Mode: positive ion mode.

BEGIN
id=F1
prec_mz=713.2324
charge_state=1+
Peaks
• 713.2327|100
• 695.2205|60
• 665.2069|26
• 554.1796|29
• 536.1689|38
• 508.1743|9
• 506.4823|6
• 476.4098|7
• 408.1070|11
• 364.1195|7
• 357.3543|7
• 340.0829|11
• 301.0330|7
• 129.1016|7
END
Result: Best formula C31H33FN8O11 as [M+H]+; not identified further. Observed at 76 s.
Fragment ions: 713.2327 C31H34FN8O11+ precursor | 695.2205 C31H32FN8O10+ (loss of H2O) | 665.2069 C30H31N7O11+• | 129.1016 C6H13N2O+

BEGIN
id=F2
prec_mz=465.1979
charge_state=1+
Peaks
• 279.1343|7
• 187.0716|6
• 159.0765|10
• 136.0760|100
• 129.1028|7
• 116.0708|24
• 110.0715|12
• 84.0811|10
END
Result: C21H29N4O8+; most likely C21H28N4O8 as [M+H]+. No structure assigned. (p = 0.99). Observed at 89 s.
Fragment ions: 279.1343 C14H19N2O4+ | 187.0716 C7H11N2O4+ | 159.0765 C6H11N2O3+ | 136.0760 C8H10NO+ | 129.1028 C6H13N2O+ | 116.0708 C5H10NO2+ | 110.0715 C5H8N3+ | 84.0811 C5H10N+

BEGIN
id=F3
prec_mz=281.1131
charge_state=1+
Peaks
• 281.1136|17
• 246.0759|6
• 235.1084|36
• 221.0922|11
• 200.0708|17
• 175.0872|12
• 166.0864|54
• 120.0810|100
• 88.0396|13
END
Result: Asp-Phe, C13H16N2O5, [M+H]+, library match (level 2). SMILES NC(CC(=O)O)C(=O)NC(Cc1ccccc1)C(=O)O. Belongs to Organic acids and derivatives / Carboxylic acids and derivatives. Observed at 69 s.
Fragment ions: 281.1136 C13H17N2O5+ precursor | 246.0759 C13H12NO4+ (loss of H2O + NH3) | 235.1084 C12H15N2O3+ (loss of CH2O2) | 221.0922 C11H13N2O3+ from *C(N)C(=O)NC(Cc1ccccc1)C(=O)O | 200.0708 C12H10NO2+ (loss of CH7NO3) | 175.0872 C10H11N2O+ | 166.0864 C9H12NO2+ from *NC(Cc1ccccc1)C(=O)O | 120.0810 C8H10N+ phenylalanine immonium | 88.0396 C3H6NO2+

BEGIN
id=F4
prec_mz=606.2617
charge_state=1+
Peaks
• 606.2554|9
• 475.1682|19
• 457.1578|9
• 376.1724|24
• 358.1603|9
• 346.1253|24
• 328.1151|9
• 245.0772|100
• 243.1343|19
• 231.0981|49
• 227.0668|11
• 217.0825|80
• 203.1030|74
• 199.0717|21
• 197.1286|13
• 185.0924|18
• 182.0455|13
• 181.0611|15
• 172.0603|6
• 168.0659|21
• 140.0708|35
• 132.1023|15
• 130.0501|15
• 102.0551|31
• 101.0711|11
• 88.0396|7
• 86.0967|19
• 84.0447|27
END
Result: C24H40N5O13+; most likely C24H39N5O13 as [M+H]+. No structure assigned. (p = 0.95). Observed at 92 s.
Fragment ions: 475.1682 C18H27N4O11+ | 457.1578 C18H25N4O10+ | 376.1724 C15H26N3O8+ | 358.1603 C15H24N3O7+ | 346.1253 C13H20N3O8+ | 328.1151 C13H18N3O7+ | 245.0772 C9H13N2O6+ | 243.1343 C11H19N2O4+ | 231.0981 C9H15N2O5+ | 227.0668 C9H11N2O5+ | 217.0825 C8H13N2O5+ | 203.1030 C8H15N2O4+ | 199.0717 C8H11N2O4+ | 197.1286 C10H17N2O2+ | 185.0924 C8H13N2O3+ | 181.0611 C8H9N2O3+ | 172.0603 C7H10NO4+ | 168.0659 C8H10NO3+ | 140.0708 C7H10NO2+ | 132.1023 C6H14NO2+ | 130.0501 C5H8NO3+ | 102.0551 C4H8NO2+ | 101.0711 C4H9N2O+ | 88.0396 C3H6NO2+ | 86.0967 C5H12N+ | 84.0447 C4H6NO+

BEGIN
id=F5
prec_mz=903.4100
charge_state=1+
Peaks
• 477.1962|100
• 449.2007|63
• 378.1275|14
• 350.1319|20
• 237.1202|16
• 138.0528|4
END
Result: Not annotated. Observed at 102 s.

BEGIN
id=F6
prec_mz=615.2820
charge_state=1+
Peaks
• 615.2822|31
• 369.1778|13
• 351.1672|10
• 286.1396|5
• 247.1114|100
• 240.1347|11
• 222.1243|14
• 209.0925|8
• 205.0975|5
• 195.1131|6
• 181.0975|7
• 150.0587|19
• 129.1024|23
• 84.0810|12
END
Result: C26H43N6O9S+; most likely C26H42N6O9S as [M+H]+. No structure assigned. Likely class: Polypeptides. (p = 0.96). Observed at 90 s.
Fragment ions: 615.2822 C26H43N6O9S+ precursor | 369.1778 C16H25N4O6+ | 351.1672 C16H23N4O5+ | 286.1396 C12H20N3O5+ | 240.1347 C11H18N3O3+ | 222.1243 C11H16N3O2+ | 209.0925 C10H13N2O3+ | 205.0975 C11H13N2O2+ | 195.1131 C10H15N2O2+ | 181.0975 C9H13N2O2+ | 150.0587 C5H12NO2S+ | 129.1024 C6H13N2O+ | 84.0810 C5H10N+
Possible structures for C26H42N6O9S [M+H]+ (probability): 0.23 CSCCC(NC(=O)C1CCCN1C(=O)C(CCC(=O)O)NC(=O)C(CCCCN)NC(=O)C1CCC(=O)N1)C(=O)O (in silico) | 0.77 something else

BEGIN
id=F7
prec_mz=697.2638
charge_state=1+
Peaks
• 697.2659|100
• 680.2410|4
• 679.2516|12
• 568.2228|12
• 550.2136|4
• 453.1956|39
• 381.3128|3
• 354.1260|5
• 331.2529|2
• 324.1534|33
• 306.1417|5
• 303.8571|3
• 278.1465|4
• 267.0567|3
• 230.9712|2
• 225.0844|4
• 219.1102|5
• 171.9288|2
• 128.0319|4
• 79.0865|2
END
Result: C27H42N6NaO14+; most likely C27H42N6O14 as [M+Na]+. No structure assigned. (p = 0.96). Observed at 78 s.
Fragment ions: 697.2659 C27H42N6NaO14+ precursor | 680.2410 C27H39N5NaO14+ (loss of NH3) | 568.2228 C22H35N5NaO11+ | 278.1465 C9H20N5O5+ | 225.0844 C8H14N2NaO4+ | 219.1102 C10H16N2NaO2+ | 128.0319 C3H7NNaO3+

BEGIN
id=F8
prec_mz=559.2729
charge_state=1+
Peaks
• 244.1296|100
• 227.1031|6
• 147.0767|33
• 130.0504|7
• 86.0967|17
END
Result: The ion is C23H39N6O10+. (p = 0.99). Observed at 83 s.
Fragment ions: 244.1296 C10H18N3O4+ | 227.1031 C10H15N2O4+ | 147.0767 C5H11N2O3+ | 130.0504 C5H8NO3+ | 86.0967 C5H12N+

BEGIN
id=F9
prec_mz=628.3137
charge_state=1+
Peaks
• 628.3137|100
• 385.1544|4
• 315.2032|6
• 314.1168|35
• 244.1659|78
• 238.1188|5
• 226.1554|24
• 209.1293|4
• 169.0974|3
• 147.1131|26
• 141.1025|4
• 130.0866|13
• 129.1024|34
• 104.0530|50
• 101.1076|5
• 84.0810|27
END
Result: C27H46N7O8S+; most likely C27H45N7O8S as [M+H]+. No structure assigned. Likely class: Polypeptides. (p = 0.96). Observed at 85 s.
Fragment ions: 628.3137 C27H46N7O8S+ precursor | 385.1544 C16H25N4O5S+ | 315.2032 C14H27N4O4+ | 244.1659 C11H22N3O3+ | 238.1188 C11H16N3O3+ | 226.1554 C11H20N3O2+ | 209.1293 C11H17N2O2+ | 169.0974 C8H13N2O2+ | 147.1131 C6H15N2O2+ | 141.1025 C7H13N2O+ | 130.0866 C6H12NO2+ | 129.1024 C6H13N2O+ | 104.0530 C4H10NS+ | 101.1076 C5H13N2+ | 84.0810 C5H10N+
Possible structures for C27H45N7O8S [M+H]+ (probability): 0.20 CSCCC(NC(=O)C(C)NC(=O)C1CCC(=O)N1)C(=O)NC(C)C(=O)N1CCCC1C(=O)NC(CCCCN)C(=O)O (in silico) | 0.80 something else

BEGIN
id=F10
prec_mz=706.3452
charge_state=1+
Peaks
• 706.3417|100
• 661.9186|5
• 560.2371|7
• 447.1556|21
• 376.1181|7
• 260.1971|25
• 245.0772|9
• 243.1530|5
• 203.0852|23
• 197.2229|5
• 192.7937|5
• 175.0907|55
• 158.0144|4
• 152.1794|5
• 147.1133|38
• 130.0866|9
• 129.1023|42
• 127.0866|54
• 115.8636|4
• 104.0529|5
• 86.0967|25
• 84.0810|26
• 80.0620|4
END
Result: C29H52N7O11S+; most likely C29H51N7O11S as [M+H]+. No structure assigned. Likely class: Polypeptides. (p = 0.97). Observed at 87 s.
Fragment ions: 706.3417 C29H52N7O11S+ precursor | 447.1556 C17H27N4O8S+ | 260.1971 C12H26N3O3+ | 245.0772 C9H13N2O6+ | 243.1530 C12H23N2OS+ | 175.0907 C7H15N2OS+ | 147.1133 C6H15N2O2+ | 130.0866 C6H12NO2+ | 129.1023 C6H13N2O+ | 127.0866 C6H11N2O+ | 104.0529 C4H10NS+ | 86.0967 C5H12N+ | 84.0810 C5H10N+

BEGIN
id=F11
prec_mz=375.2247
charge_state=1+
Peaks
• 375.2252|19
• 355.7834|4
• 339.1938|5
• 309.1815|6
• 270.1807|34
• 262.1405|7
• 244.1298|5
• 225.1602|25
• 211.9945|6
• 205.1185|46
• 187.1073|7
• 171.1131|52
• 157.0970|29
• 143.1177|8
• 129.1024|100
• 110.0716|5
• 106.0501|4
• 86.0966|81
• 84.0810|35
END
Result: C16H31N4O6+; most likely C16H30N4O6 as [M+H]+. No structure assigned. (p = 0.99). Observed at 69 s.
Fragment ions: 375.2252 C16H31N4O6+ precursor | 270.1807 C13H24N3O3+ | 262.1405 C10H20N3O5+ | 244.1298 C10H18N3O4+ | 225.1602 C12H21N2O2+ | 205.1185 C8H17N2O4+ | 187.1073 C8H15N2O3+ | 171.1131 C8H15N2O2+ | 157.0970 C7H13N2O2+ | 143.1177 C7H15N2O+ | 129.1024 C6H13N2O+ | 110.0716 C5H8N3+ | 106.0501 C3H8NO3+ | 86.0966 C5H12N+ | 84.0810 C5H10N+
Possible structures for C16H30N4O6 [M+H]+ (probability): 0.06 CCC(C)C(N)C(=O)NCC(=O)NC(C(=O)NC(CO)C(=O)O)C(C)C (in silico) | 0.05 CC(C)CC(N)C(=O)NCC(=O)NC(C(=O)NC(CO)C(=O)O)C(C)C (in silico) | 0.89 something else

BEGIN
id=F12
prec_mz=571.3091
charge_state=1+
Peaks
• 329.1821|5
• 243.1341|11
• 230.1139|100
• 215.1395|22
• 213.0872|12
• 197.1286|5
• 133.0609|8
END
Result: C25H43N6O9+; most likely C25H42N6O9 as [M+H]+. No structure assigned. Likely class: Polypeptides. (p = 0.98). Observed at 100 s.
Fragment ions: 243.1341 C11H19N2O4+ | 230.1139 C9H16N3O4+ | 215.1395 C10H19N2O3+ | 213.0872 C9H13N2O4+ | 197.1286 C10H17N2O2+ | 133.0609 C4H9N2O3+
Possible structures for C25H42N6O9 [M+H]+ (probability): 0.49 CCC(C)C(NC(=O)C(N)CCC(=O)O)C(=O)NC(C(=O)N1CCCC1C(=O)NC(CC(N)=O)C(=O)O)C(C)C | 0.51 something else

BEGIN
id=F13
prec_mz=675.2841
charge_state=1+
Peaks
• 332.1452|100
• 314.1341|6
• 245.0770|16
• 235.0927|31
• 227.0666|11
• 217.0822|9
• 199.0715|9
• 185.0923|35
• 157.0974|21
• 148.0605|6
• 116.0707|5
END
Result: C27H43N6O14+; most likely C27H42N6O14 as [M+H]+. No structure assigned. Likely class: Polypeptides. (p = 0.97). Observed at 75 s.
Fragment ions: 245.0770 C9H13N2O6+ | 235.0927 C8H15N2O6+ | 227.0666 C9H11N2O5+ | 217.0822 C8H13N2O5+ | 199.0715 C8H11N2O4+ | 185.0923 C8H13N2O3+ | 157.0974 C7H13N2O2+ | 148.0605 C5H10NO4+ | 116.0707 C5H10NO2+

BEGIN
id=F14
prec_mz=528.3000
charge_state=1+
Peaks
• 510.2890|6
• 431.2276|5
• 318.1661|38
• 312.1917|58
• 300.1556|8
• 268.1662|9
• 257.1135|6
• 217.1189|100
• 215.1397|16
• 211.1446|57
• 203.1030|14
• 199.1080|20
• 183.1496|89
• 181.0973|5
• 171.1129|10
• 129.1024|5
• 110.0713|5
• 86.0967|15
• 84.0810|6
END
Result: C24H42N5O8+; most likely C24H41N5O8 as [M+H]+. No structure assigned. Likely class: Polypeptides. (p = 1.00). Observed at 89 s.
Fragment ions: 318.1661 C13H24N3O6+ | 312.1917 C15H26N3O4+ | 300.1556 C13H22N3O5+ | 268.1662 C13H22N3O3+ | 257.1135 C11H17N2O5+ | 217.1189 C9H17N2O4+ | 215.1397 C10H19N2O3+ | 211.1446 C11H19N2O2+ | 203.1030 C8H15N2O4+ | 199.1080 C9H15N2O3+ | 183.1496 C10H19N2O+ | 181.0973 C9H13N2O2+ | 171.1129 C8H15N2O2+ | 129.1024 C6H13N2O+ | 110.0713 C5H8N3+ | 86.0967 C5H12N+ | 84.0810 C5H10N+
Possible structures for C24H41N5O8 [M+H]+ (probability): 0.13 CC(C)CC(NC(=O)C1CCCN1)C(=O)NC(C(=O)N1CCCC1C(=O)NC(C(=O)O)C(C)O)C(C)O (in silico) | 0.05 CCC(C)C(NC(=O)C1CCCN1)C(=O)NC(C(=O)N1CCCC1C(=O)NC(C(=O)O)C(C)O)C(C)O (in silico) | 0.82 something else

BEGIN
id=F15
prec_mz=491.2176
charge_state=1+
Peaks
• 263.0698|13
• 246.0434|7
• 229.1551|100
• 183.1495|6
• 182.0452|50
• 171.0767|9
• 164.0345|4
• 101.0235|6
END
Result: The ion is C20H35N4O8S+. Likely class: Polypeptides. (p = 1.00). Observed at 85 s.
Fragment ions: 246.0434 C9H12NO5S+ | 229.1551 C11H21N2O3+ | 183.1495 C10H19N2O+ | 182.0452 C8H8NO4+ | 171.0767 C7H11N2O3+ | 164.0345 C8H6NO3+ | 101.0235 C4H5O3+

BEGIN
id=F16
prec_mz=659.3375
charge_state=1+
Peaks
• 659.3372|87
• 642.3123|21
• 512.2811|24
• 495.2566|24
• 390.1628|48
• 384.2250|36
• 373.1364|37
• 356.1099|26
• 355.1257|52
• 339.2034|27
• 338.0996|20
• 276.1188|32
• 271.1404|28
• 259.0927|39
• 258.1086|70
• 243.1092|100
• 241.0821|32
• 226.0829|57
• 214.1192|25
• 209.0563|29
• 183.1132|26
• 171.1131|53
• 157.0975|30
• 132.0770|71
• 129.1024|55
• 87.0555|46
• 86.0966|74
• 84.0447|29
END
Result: C27H47N8O11+; most likely C27H46N8O11 as [M+H]+. No structure assigned. Likely class: Polypeptides. (p = 0.99). Observed at 90 s.
Fragment ions: 659.3372 C27H47N8O11+ precursor | 642.3123 C27H44N7O11+ (loss of NH3) | 512.2811 C21H42N3O11+ | 390.1628 C14H24N5O8+ | 373.1364 C14H21N4O8+ | 276.1188 C10H18N3O6+ | 259.0927 C10H15N2O6+ | 258.1086 C10H16N3O5+ | 243.1092 C9H15N4O4+ | 241.0821 C10H13N2O5+ | 214.1192 C9H16N3O3+ | 209.0563 C9H9N2O4+ | 183.1132 C9H15N2O2+ | 171.1131 C8H15N2O2+ | 157.0975 C7H13N2O2+ | 132.0770 C4H10N3O2+ | 129.1024 C6H13N2O+ | 87.0555 C3H7N2O+ | 86.0966 C5H12N+ | 84.0447 C4H6NO+

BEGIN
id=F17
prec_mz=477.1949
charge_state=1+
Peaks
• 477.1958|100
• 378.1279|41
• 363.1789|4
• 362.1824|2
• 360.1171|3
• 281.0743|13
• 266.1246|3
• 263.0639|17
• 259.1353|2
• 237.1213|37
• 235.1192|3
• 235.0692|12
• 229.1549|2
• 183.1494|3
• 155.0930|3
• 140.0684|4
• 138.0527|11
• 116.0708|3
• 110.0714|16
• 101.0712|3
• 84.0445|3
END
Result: C20H30N4NaO8+; most likely C20H30N4O8 as [M+Na]+. No structure assigned. (p = 0.92). Observed at 102 s.
Fragment ions: 477.1958 C20H30N4NaO8+ precursor | 378.1279 C15H21N3NaO7+ (loss of C5H9NO) | 362.1824 C16H28NO8+ | 360.1171 C15H19N3NaO6+ | 266.1246 C10H20NO7+ | 237.1213 C10H18N2NaO3+ | 235.1192 C11H15N4O2+ | 235.0692 C9H12N2NaO4+ | 229.1549 C11H21N2O3+ | 183.1494 C10H19N2O+ | 155.0930 C6H11N4O+ | 140.0684 C5H11NNaO2+ | 138.0527 C5H9NNaO2+ | 116.0708 C5H10NO2+ | 110.0714 C5H8N3+ | 101.0712 C4H9N2O+ | 84.0445 C4H6NO+
Possible structures for C20H30N4O8 [M+Na]+ (probability): 0.21 CC(C)C(NC(=O)C1CCCN1C(=O)C(CCC(=O)O)NC(=O)C1CCC(=O)N1)C(=O)O (in silico) | 0.79 something else

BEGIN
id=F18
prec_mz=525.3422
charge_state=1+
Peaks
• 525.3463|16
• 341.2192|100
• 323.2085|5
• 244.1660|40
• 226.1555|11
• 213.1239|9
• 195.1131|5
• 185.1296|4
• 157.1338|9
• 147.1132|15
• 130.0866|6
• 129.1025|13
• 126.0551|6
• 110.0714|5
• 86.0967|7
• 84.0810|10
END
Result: C25H45N6O6+; most likely C25H44N6O6 as [M+H]+. No structure assigned. Likely class: Polypeptides. (p = 0.99). Observed at 90 s.
Fragment ions: 525.3463 C25H45N6O6+ precursor | 341.2192 C16H29N4O4+ | 323.2085 C16H27N4O3+ | 244.1660 C11H22N3O3+ | 226.1555 C11H20N3O2+ | 213.1239 C10H17N2O3+ | 195.1131 C10H15N2O2+ | 185.1296 C9H17N2O2+ | 157.1338 C8H17N2O+ | 147.1132 C6H15N2O2+ | 130.0866 C6H12NO2+ | 129.1025 C6H13N2O+ | 126.0551 C6H8NO2+ | 110.0714 C5H8N3+ | 86.0967 C5H12N+ | 84.0810 C5H10N+
Possible structures for C25H44N6O6 [M+H]+ (probability): 0.15 CCC(C)C(NC(=O)C(C)N)C(=O)N1CCCC1C(=O)N1CCCC1C(=O)NC(CCCCN)C(=O)O (in silico) | 0.09 CC(C)CC(NC(=O)C(C)N)C(=O)N1CCCC1C(=O)N1CCCC1C(=O)NC(CCCCN)C(=O)O (in silico) | 0.76 something else

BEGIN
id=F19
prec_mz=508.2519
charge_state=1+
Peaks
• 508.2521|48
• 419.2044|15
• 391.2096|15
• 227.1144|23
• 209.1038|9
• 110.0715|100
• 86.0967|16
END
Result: C22H34N7O7+; most likely C22H33N7O7 as [M+H]+. No structure assigned. Likely class: Polypeptides. (p = 0.96). Observed at 94 s.
Fragment ions: 508.2521 C22H34N7O7+ precursor | 419.2044 C19H27N6O5+ (loss of C3H7NO2) | 391.2096 C18H27N6O4+ | 227.1144 C9H15N4O3+ | 209.1038 C9H13N4O2+ | 110.0715 C5H8N3+ | 86.0967 C5H12N+
Possible structures for C22H33N7O7 [M+H]+ (probability): 0.21 CCC(C)C(NC(=O)CNC(=O)C1CCC(=O)N1)C(=O)NC(Cc1cnc[nH]1)C(=O)NC(C)C(=O)O (in silico) | 0.79 something else

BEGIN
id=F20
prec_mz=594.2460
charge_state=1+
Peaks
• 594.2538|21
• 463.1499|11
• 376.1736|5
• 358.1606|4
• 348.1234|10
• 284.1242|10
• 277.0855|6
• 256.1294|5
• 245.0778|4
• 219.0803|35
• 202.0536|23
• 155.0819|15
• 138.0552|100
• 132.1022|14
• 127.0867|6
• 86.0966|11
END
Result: C23H40N5O11S+; most likely C23H39N5O11S as [M+H]+. No structure assigned. (p = 0.95). Observed at 90 s.
Fragment ions: 463.1499 C17H27N4O9S+ | 358.1606 C15H24N3O7+ | 348.1234 C13H22N3O6S+ | 284.1242 C12H18N3O5+ | 256.1294 C11H18N3O4+ | 245.0778 C9H13N2O6+ | 202.0536 C8H12NO3S+ | 155.0819 C7H11N2O2+ | 138.0552 C7H8NO2+ | 132.1022 C6H14NO2+ | 127.0867 C6H11N2O+ | 86.0966 C5H12N+

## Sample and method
Organism or sample type: Bacillus subtilis
Acquired on: Q Exactive
Material: whole cells
Medium: LB
Project: Bacilus subtilis fungus interaction II
Accession: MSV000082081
